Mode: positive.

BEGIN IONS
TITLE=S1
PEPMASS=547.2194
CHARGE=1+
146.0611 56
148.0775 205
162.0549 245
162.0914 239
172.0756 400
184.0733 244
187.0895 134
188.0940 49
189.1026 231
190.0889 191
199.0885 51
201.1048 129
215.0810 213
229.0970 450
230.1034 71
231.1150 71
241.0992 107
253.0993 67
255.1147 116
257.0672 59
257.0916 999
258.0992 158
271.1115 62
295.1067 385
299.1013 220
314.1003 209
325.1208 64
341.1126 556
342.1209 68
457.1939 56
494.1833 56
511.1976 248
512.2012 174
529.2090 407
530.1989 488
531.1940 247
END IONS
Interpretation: Formula only (level 4): C32H32F2N2O2S, [M+H]+. RT = 4.7 min.
Peak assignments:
  531.1940 = C31H29F2N2O2S+
  530.1989 = C32H30F2NO2S+
  529.2090 = C32H31F2N2OS+
  511.1976 = C32H30FNO2S+•
  457.1939 = C28H29N2O2S+
  325.1208 = C23H17O2+
  295.1067 = C15H17F2N2S+
  258.0992 = C12H16F2N2S+•
  257.0916 = C12H15F2N2S+
  255.1147 = C12H19N2O2S+
  253.0993 = C12H17N2O2S+
  241.0992 = C11H17N2O2S+
  231.1150 = C10H19N2O2S+
  230.1034 = C8H18F2NO2S+
  229.0970 = C13H13N2O2+
  215.0810 = C12H11N2O2+
  201.1048 = C9H17N2OS+
  199.0885 = C9H12FN2O2+
  190.0889 = C8H16NO2S+
  187.0895 = C8H15N2OS+
  172.0756 = C11H10NO+
  162.0549 = C9H8NO2+
  148.0775 = C6H11FNO2+

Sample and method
Source: Homo sapiens
MS platform: Q Exactive
Preparation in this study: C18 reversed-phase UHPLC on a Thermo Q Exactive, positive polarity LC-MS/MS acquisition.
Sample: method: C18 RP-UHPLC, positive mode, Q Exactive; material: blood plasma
Project: ONR HumanStudy
Tags: Sleep
